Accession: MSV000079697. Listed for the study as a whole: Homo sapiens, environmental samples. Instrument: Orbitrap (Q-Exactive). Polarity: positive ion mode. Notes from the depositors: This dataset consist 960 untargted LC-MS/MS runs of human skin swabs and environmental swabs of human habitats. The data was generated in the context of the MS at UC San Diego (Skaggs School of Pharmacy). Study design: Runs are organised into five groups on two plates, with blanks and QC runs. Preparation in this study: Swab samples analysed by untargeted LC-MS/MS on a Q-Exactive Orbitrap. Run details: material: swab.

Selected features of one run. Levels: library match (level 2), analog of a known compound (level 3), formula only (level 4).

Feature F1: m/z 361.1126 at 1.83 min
85.0290 / 3%
123.0442 / 9% <C7H7O2+>
140.0469 / 3%
155.0704 / 4% <C8H11O3+>
165.0910 / 8% <C10H13O2+>
167.0702 / 46% <C9H11O3+>
177.0547 / 2%
181.0495 / 100% <C9H9O4+>
182.0528 / 11%
185.0812 / 3%
193.0496 / 5% <C10H9O4+>
199.0630 / 4%
313.1068 / 2%
325.0914 / 3%
Interpretation: Ion C15H21O10+, likely [M+H]+ of C15H20O10; structure open.
Structure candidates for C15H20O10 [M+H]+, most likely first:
COc1cc(C(=O)OCC2OC(O)C(O)C(O)C2O)cc(OC)c1O: 0.32
COc1cc(C(=O)C2(O)OC(CO)C(O)C(O)C2O)cc(OC)c1O: 0.05
COc1cc(C(=O)OCC(O)C(O)C(O)C(O)C=O)cc(OC)c1O (in silico): 0.03
other: 0.60

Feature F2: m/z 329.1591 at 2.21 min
85.0289 / 9% <C4H5O2+>
102.0917 / 32%
107.0495 / 100% <C7H7O+>
108.0528 / 8%
123.1170 / 7% <C9H15+>
131.0491 / 5% <C9H7O+>
145.0645 / 5% <C10H9O+>
149.0598 / 6% <C9H9O2+>
149.0960 / 20% <C10H13O+>
173.0597 / 18% <C11H9O2+>
211.0751 / 9% <C14H11O2+>
215.1061 / 6% <C14H15O2+>
233.0809 / 7% <C13H13O4+>
250.0780 / 5%
Interpretation: Ion C16H25O7+, likely [M+H]+ of C16H24O7; structure open.
Structure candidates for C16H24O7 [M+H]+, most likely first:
Rhododendrin, CC(CCc1ccc(O)cc1)OC1OC(CO)C(O)C(O)C1O: 0.38
CC(O)CCc1ccc(OC2OC(CO)C(O)C(O)C2O)cc1: 0.06
other: 0.56

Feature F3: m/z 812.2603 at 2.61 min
81.0341 / 3%
151.0390 / 33% <C8H7O3+>
152.0425 / 3%
155.0704 / 3%
169.0494 / 3%
181.0495 / 100% <C9H9O4+>
182.0529 / 11%
199.0600 / 8% <C9H11O5+>
295.0814 / 4%
313.0915 / 3%
325.0916 / 6% <C15H17O8+>
343.1023 / 5% <C15H19O9+>
Interpretation: Ion C36H46NO20+, likely [M+NH4]+ of C36H42O20; structure open. Likely class: Tannins.
Structure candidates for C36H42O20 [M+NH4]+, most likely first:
COc1cc(OC2OC(COC(=O)c3ccc(OC4OC(COC(=O)c5cc(OC)c(O)c(OC)c5)C(O)C(O)C4O)c(OC)c3)C(O)C(O)C2O)ccc1O: 0.16
COc1cc(O)ccc1OC1OC(COC(=O)c2ccc(OC3OC(COC(=O)c4cc(OC)c(O)c(OC)c4)C(O)C(O)C3O)c(OC)c2)C(O)C(O)C1O: 0.06
COc1cc(C(=O)OCC2OC(Oc3ccc(OC4OC(COC(=O)c5cc(OC)c(O)c(OC)c5)C(O)C(O)C4O)cc3OC)C(O)C(O)C2O)ccc1O: 0.05
other: 0.73

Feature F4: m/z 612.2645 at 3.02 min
111.0444 / 4%
125.0598 / 4%
151.0389 / 100% <C8H7O3+>
152.0422 / 9%
169.0494 / 15% <C8H9O4+>
181.0495 / 4% <C9H9O4+>
184.0733 / 7%
193.0858 / 6% <C11H13O3+>
247.1326 / 5% <C15H19O3+>
265.1432 / 28% <C15H21O4+>
266.1465 / 5%
295.0807 / 7% <C14H15O7+>
313.0914 / 16% <C14H17O8+>
314.1003 / 3%
Interpretation: Ion C29H42NO13+, likely [M+NH4]+ of C29H38O13; structure open.
Structure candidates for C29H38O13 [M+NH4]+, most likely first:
COc1cc(C(=O)OCC2OC(OC3CC4(C)COC(C)(C3)C4(O)C=CC(C)=CC(=O)O)C(O)C(O)C2O)ccc1O: 0.44
other: 0.56

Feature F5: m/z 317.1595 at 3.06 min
83.0497 / 28% <C5H7O+>
83.0861 / 24% <C6H11+>
97.0653 / 20% <C6H9O+>
97.1016 / 66% <C7H13+>
99.0445 / 39% <C5H7O2+>
107.0859 / 36% <C8H11+>
109.1015 / 21% <C8H13+>
111.0443 / 65% <C6H7O2+>
125.0962 / 100%
129.0547 / 22% <C6H9O3+>
171.1015 / 22% <C9H15O3+>
189.1120 / 95% <C9H17O4+>
241.1472 / 47%
299.1484 / 56% <C15H23O6+>
Interpretation: Ion C15H25O7+, likely [M+H]+ of C15H24O7; structure open.

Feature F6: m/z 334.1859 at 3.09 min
83.0497 / 11% <C5H7O+>
97.1016 / 22% <C7H13+>
99.0445 / 29% <C5H7O2+>
107.0858 / 16% <C8H11+>
109.0651 / 12% <C7H9O+>
111.0443 / 42% <C6H7O2+>
123.0806 / 11%
125.0962 / 48%
137.0598 / 12% <C8H9O2+>
171.1039 / 15% <C12H13N+•>
189.1121 / 57% <C9H17O4+>
299.1484 / 100% <C15H23O6+>
300.1518 / 23%
317.1658 / 34%
Interpretation: Ion C15H28NO7+, likely [M+NH4]+ of C15H24O7; structure open.
Structure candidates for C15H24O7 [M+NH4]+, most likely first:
O=C(O)CCCCCCCC(=O)OC1COC2C(O)COC12 (in silico): 0.13
other: 0.87

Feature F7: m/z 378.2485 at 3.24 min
81.0712 / 44%
83.0497 / 100% <C5H7O+>
93.0704 / 49% <C7H9+>
95.0497 / 50% <C6H7O+>
95.0860 / 64% <C7H11+>
99.0445 / 74% <C5H7O2+>
101.0601 / 65% <C5H9O2+>
107.0858 / 63% <C8H11+>
109.0651 / 66% <C7H9O+>
125.0962 / 65%
127.0755 / 47% <C7H11O2+>
149.0962 / 41% <C10H13O+>
181.0520 / 54%
343.2203 / 53%
Interpretation: Ion C18H36NO7+, likely [M+NH4]+ of C18H32O7; structure open.

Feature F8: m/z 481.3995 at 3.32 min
81.0704 / 8% <C6H9+>
84.0813 / 6% <C5H10N+>
95.0860 / 4% <C7H11+>
99.0446 / 3% <C5H7O2+>
107.0494 / 6% <C7H7O+>
123.0423 / 3%
123.1170 / 13% <C9H15+>
135.0820 / 3%
137.0597 / 11% <C8H9O2+>
140.1433 / 51% <C9H18N+>
141.1468 / 5%
267.1197 / 3%
342.2636 / 11% <C19H36NO4+>
481.3994 / 100% <C28H53N2O4+ precursor>
Interpretation: Ion C28H53N2O4+, likely [M+H]+ of C28H52N2O4; structure open. Likely class: Fatty Acyls.
Structure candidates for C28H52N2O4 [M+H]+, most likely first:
Bis(2,2,6,6-tetramethyl-4-piperidyl)sebacate, CC1(C)CC(OC(=O)CCCCCCCCC(=O)OC2CC(C)(C)NC(C)(C)C2)CC(C)(C)N1: 0.16
CC1(C)CC(OC(=O)C(CCCCCCCC(=O)O)C2CC(C)(C)NC(C)(C)C2)CC(C)(C)N1: 0.04
bis(2,2,4,6-tetramethylpiperidin-4-yl) decanedioate, CC1CC(C)(OC(=O)CCCCCCCCC(=O)OC2(C)CC(C)NC(C)(C)C2)CC(C)(C)N1: 0.03
bis(2,2,6,6-tetramethylpiperidin-3-yl) decanedioate, CC1(C)CCC(OC(=O)CCCCCCCCC(=O)OC2CCC(C)(C)NC2(C)C)C(C)(C)N1: 0.03
other: 0.74

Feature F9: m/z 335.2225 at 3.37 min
85.0653 / 53% <C5H9O+>
93.0703 / 53% <C7H9+>
95.0860 / 68% <C7H11+>
99.0445 / 61% <C5H7O2+>
107.0858 / 69% <C8H11+>
109.0651 / 55% <C7H9O+>
111.0806 / 55% <C7H11O+>
123.0805 / 69%
125.0963 / 100%
133.1012 / 48% <C10H13+>
149.0963 / 47% <C10H13O+>
151.1118 / 51% <C10H15O+>
317.2159 / 47%
335.2229 / 89% <C20H31O4+ precursor>
Interpretation: Composition C20H31O4+; not identified further.

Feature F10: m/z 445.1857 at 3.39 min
95.0496 / 16% <C6H7O+>
99.0444 / 25% <C5H7O2+>
107.0859 / 19% <C8H11+>
109.0651 / 15% <C7H9O+>
123.0442 / 100% <C7H7O2+>
123.0805 / 12%
125.0962 / 29%
143.1066 / 23% <C8H15O2+>
147.0440 / 36% <C9H7O2+>
165.0545 / 35% <C9H9O3+>
275.1275 / 84% <C16H19O4+>
276.1304 / 19%
287.1275 / 13% <C17H19O4+>
427.1750 / 21% <C24H27O7+>
Interpretation: Formula only (level 4): ion C24H29O8+; adduct uncertain.

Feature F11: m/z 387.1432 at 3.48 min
83.0498 / 65% <C5H7O+>
95.0859 / 47% <C7H11+>
99.0444 / 75% <C5H7O2+>
107.0859 / 52% <C8H11+>
109.0651 / 52% <C7H9O+>
111.0808 / 51% <C7H11O+>
123.0806 / 47%
125.0963 / 58%
137.0598 / 66% <C8H9O2+>
149.0980 / 46%
163.1115 / 45% <C11H15O+>
167.0703 / 100% <C9H11O3+>
335.2274 / 54%
337.1068 / 64% <C20H17O5+>
Interpretation: Best ion formula, uncertain: C21H23O7+.

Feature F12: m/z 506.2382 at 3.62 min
107.0494 / 7% <C7H7O+>
111.0444 / 6% <C6H7O2+>
125.0962 / 7%
133.0648 / 8% <C9H9O+>
137.0597 / 12% <C8H9O2+>
147.0805 / 5% <C10H11O+>
161.0597 / 7% <C10H9O2+>
162.0674 / 7%
185.0963 / 4% <C13H13O+>
227.1272 / 5% <C12H19O4+>
235.0753 / 5% <C16H11O2+>
277.1224 / 5% <C19H17O2+>
309.1482 / 100% <C20H21O3+>
310.1516 / 27%
Interpretation: Ion C26H36NO9+, likely [M+NH4]+ of C26H32O9; structure open.

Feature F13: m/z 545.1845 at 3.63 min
121.0650 / 18% <C8H9O+>
135.0803 / 12%
147.0803 / 77% <C10H11O+>
161.0958 / 11% <C11H13O+>
171.0803 / 23% <C12H11O+>
173.0961 / 24% <C12H13O+>
184.9901 / 100% <C7H5O4S+>
223.1118 / 20% <C16H15O+>
237.1273 / 16% <C17H17O+>
239.1431 / 17% <C17H19O+>
265.1589 / 14% <C19H21O+>
279.1733 / 12%
289.1580 / 32% <C21H21O+>
307.1685 / 24% <C21H23O2+>
Interpretation: Formula C28H32O9S, ion [M+H]+. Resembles Prednisolone metasulfobenzoate (CC12C=CC(=O)C=C1CCC1C2C(O)CC2(C)C1CCC2(O)C(=O)COC(=O)c1cccc(S(=O)(=O)O)c1) but not peak for peak; possibly an isomer.

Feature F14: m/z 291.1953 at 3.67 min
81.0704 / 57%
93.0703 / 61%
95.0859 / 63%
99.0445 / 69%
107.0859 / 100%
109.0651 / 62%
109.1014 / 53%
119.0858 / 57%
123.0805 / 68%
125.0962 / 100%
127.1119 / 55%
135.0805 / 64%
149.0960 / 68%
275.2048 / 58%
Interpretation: Unknown.

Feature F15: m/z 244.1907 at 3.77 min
81.0704 / 9% <C6H9+>
83.0861 / 10% <C6H11+>
95.0860 / 8% <C7H11+>
97.1016 / 17% <C7H13+>
107.0858 / 9% <C8H11+>
121.1014 / 5% <C9H13+>
125.0962 / 20%
163.1479 / 13% <C12H19+>
180.1746 / 24% <C12H22N+>
181.1590 / 7% <C12H21O+>
189.1120 / 15%
198.1851 / 6% <C12H24NO+>
226.1800 / 100% <C13H24NO2+>
227.1834 / 17%
Interpretation: Level 3: C13H25NO3 | [M+H]+ | N-Undecanoylglycine or isomer | C(CCCCC)CCCCC(=O)NCC(=O)O Chain, branch and double-bond positions are not determined. (Organic acids and derivatives > Carboxylic acids and derivatives)

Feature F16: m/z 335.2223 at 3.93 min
81.0704 / 21% <C6H9+>
93.0703 / 30% <C7H9+>
95.0860 / 35% <C7H11+>
99.0445 / 38%
107.0859 / 33% <C8H11+>
109.0652 / 29% <C7H9O+>
119.0857 / 28% <C9H11+>
123.0806 / 28%
125.0964 / 28%
133.1012 / 29% <C10H13+>
145.1014 / 26% <C11H13+>
147.1169 / 26% <C11H15+>
151.1138 / 24%
335.2251 / 100% <C20H31O4+ precursor>
Interpretation: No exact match. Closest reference: 7-ethenyl-1,4a,7-trimethyl-6-oxo-2,3,4,8,8a,9,10,10a-octahydrophenanthrene-1-carboxylic acid, C=CC1(C)CC2CCC3C(C)(C(=O)O)CCCC3(C)C2=CC1=O ([M+H]+ 317.2111), shifted by +18.0106 (+H2O). Ion formula C20H31O4+. The link is tentative.

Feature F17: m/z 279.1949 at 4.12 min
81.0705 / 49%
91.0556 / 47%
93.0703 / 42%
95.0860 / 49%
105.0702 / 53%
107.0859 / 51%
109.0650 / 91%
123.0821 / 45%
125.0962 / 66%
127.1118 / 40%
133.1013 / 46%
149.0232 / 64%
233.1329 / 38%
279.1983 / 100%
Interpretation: No confident match or formula.

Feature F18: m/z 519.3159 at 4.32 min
83.0861 / 60% <C6H11+>
97.1016 / 64% <C7H13+>
107.0858 / 39% <C8H11+>
111.0807 / 40% <C7H11O+>
125.0962 / 100%
129.0911 / 33% <C7H13O2+>
143.0704 / 28% <C7H11O3+>
143.1065 / 30% <C8H15O2+>
175.0968 / 39% <C8H15O4+>
189.1124 / 61% <C9H17O4+>
217.1431 / 42% <C11H21O4+>
245.1380 / 40% <C12H21O5+>
359.2101 / 31%
373.2219 / 44% <C19H33O7+>
Interpretation: Formula only (level 4): C26H46O10, [M+H]+.

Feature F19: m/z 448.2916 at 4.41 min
81.0705 / 27% <C6H9+>
97.1016 / 34% <C7H13+>
107.0859 / 28% <C8H11+>
123.1170 / 28% <C9H15+>
125.0962 / 62%
133.0647 / 59% <C9H9O+>
133.1012 / 27% <C10H13+>
187.1329 / 25% <C10H19O3+>
189.1119 / 56% <C9H17O4+>
227.1275 / 100% <C12H19O4+>
243.1628 / 35% <C16H21NO+•>
245.1379 / 87% <C12H21O5+>
413.2541 / 45% <C22H37O7+>
415.2401 / 21%
Interpretation: Composition C22H42NO8+; not identified further.

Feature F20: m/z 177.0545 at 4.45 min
119.0493 / 5% <C8H7O+>
121.0286 / 3%
149.0233 / 100% <C8H5O3+>
150.0266 / 10%
Interpretation: Composition C10H9O3+; not identified further.

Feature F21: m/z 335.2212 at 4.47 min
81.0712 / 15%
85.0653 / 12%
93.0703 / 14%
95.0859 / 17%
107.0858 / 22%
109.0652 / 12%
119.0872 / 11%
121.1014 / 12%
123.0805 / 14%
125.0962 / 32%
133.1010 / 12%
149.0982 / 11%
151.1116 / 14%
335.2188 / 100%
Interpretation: No confident match or formula.

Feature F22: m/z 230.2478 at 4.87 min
76.0763 / 2% <C3H10NO+>
83.0861 / 1% <C6H11+>
85.1026 / 1%
111.0821 / 1%
175.0992 / 1%
212.2371 / 5% <C14H30N+>
213.2450 / 1%
230.2478 / 100% <C14H32NO+ precursor>
Interpretation: Ion C14H32NO+, likely [M+H]+ of C14H31NO; structure open.
Structure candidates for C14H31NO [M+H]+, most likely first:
1-(dimethylamino)dodecan-2-ol, CCCCCCCCCCC(O)CN(C)C: 0.13
14-aminotetradecan-4-ol, CCCC(O)CCCCCCCCCCN: 0.06
1-amino-4-pentylnonan-2-ol, CCCCCC(CCCCC)CC(O)CN: 0.05
other: 0.76

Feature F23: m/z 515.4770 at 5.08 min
76.0763 / 75% <C3H10NO+>
81.0705 / 5% <C6H9+>
89.0603 / 5%
93.0703 / 5% <C7H9+>
95.0860 / 8% <C7H11+>
107.0859 / 4% <C8H11+>
109.1016 / 5% <C8H13+>
125.0964 / 5%
240.2321 / 19% <C15H30NO+>
241.2167 / 5% <C15H29O2+>
241.2372 / 3%
258.2427 / 100% <C15H32NO2+>
259.2461 / 18%
275.1251 / 6%
Interpretation: Composition C30H63N2O4+; not identified further.

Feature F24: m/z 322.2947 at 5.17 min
81.0705 / 16% <C6H9+>
85.1017 / 22% <C6H13+>
89.0603 / 100%
93.0704 / 11% <C7H9+>
95.0861 / 17% <C7H11+>
99.0809 / 10% <C6H11O+>
107.0859 / 12% <C8H11+>
109.1016 / 12% <C8H13+>
133.0862 / 32%
133.1030 / 11%
136.9999 / 26%
151.0966 / 71% <C6H15O4+>
305.2182 / 15%
305.2733 / 22%
Interpretation: Ion C17H40NO4+, likely [M+NH4]+ of C17H36O4; structure open.
Structure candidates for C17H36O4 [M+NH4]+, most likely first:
2-[2-(2-undecoxyethoxy)ethoxy]ethanol, CCCCCCCCCCCOCCOCCOCCO: 0.47
other: 0.53

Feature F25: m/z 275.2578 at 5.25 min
85.1017 / 29% <C6H13+>
89.0602 / 100%
90.0635 / 5%
107.0706 / 79% <C4H11O3+>
108.0739 / 4%
235.1689 / 2%
Interpretation: Composition C16H35O3+; not identified further.

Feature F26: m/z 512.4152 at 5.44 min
85.1017 / 16% <C6H13+>
87.0446 / 4% <C4H7O2+>
89.0602 / 100% <C4H9O2+>
90.0635 / 5%
117.0912 / 5% <C6H13O2+>
133.0860 / 55% <C6H13O3+>
134.0893 / 4%
177.1120 / 17% <C8H17O4+>
221.1379 / 4%
257.2472 / 7% <C16H33O2+>
301.2729 / 4%
327.2009 / 7% <C14H31O8+>
495.3888 / 12% <C26H55O8+>
496.3921 / 4%
Interpretation: Composition C26H58NO8+; not identified further. Likely class: Organooxygen compounds.

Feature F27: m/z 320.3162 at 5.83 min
85.1018 / 17% <C6H13+>
89.0603 / 75%
90.0636 / 4%
97.1017 / 2%
107.0707 / 100% <C4H11O3+>
108.0739 / 5%
303.2892 / 15% <C18H39O3+>
304.2927 / 3%
Interpretation: Ion C18H42NO3+, likely [M+NH4]+ of C18H38O3; structure open.
Structure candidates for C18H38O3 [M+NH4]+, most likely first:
2-(2-tetradecoxyethoxy)ethanol, CCCCCCCCCCCCCCOCCOCCO: 0.25
CC(C)CCCCCCCCCCCOCCOCCO (in silico): 0.04
other: 0.71

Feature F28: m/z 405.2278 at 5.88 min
85.1018 / 14% <C6H13+>
87.0446 / 6% <C4H7O2+>
89.0603 / 73% <C4H9O2+>
90.0644 / 4%
107.0718 / 5%
133.0861 / 30% <C6H13O3+>
151.0967 / 8% <C6H15O4+>
177.1125 / 6% <C8H17O4+>
195.1227 / 23% <C8H19O5+>
283.2632 / 21%
325.2347 / 4%
325.2713 / 100% <C18H38NaO3+>
326.2746 / 26%
360.3236 / 16%
Interpretation: Ion C18H38NaO6S+, likely [M+Na]+ of C18H38O6S; structure open. Likely class: Organic sulfuric acids and derivatives.
Structure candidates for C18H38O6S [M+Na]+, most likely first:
2-(2-tetradecoxyethoxy)ethyl hydrogen sulfate, CCCCCCCCCCCCCCOCCOCCOS(=O)(=O)O: 0.17
CCCCCCCCCCCCCCCOCC(O)COS(=O)(=O)O (in silico): 0.04
other: 0.79

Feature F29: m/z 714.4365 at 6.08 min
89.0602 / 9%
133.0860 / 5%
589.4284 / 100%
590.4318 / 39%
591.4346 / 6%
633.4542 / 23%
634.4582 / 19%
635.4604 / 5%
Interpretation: No annotation.

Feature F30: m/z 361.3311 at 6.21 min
83.0869 / 3%
85.1017 / 17% <C6H13+>
87.0446 / 100% <C4H7O2+>
89.0602 / 50%
97.1026 / 4%
105.0339 / 4%
131.0703 / 70% <C6H11O3+>
132.0752 / 3%
133.0860 / 11%
149.0811 / 4% <C6H13O4+>
151.0964 / 12% <C6H15O4+>
163.0754 / 6%
164.0809 / 5%
345.3054 / 3%
Interpretation: Composition C21H45O4+; not identified further.

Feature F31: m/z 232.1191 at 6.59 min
83.0610 / 43% <C4H7N2+>
107.0608 / 12% <C6H7N2+>
110.0727 / 7%
136.0887 / 6%
148.0867 / 22% <C8H10N3+>
150.0662 / 100% <C7H8N3O+>
150.1047 / 6%
151.0718 / 8%
151.1000 / 7%
167.0091 / 7%
188.0958 / 7%
189.1163 / 6%
190.1118 / 6%
192.1259 / 5%
Interpretation: Composition C11H14N5O+; not identified further. Another ion of the same compound would help confirm this.
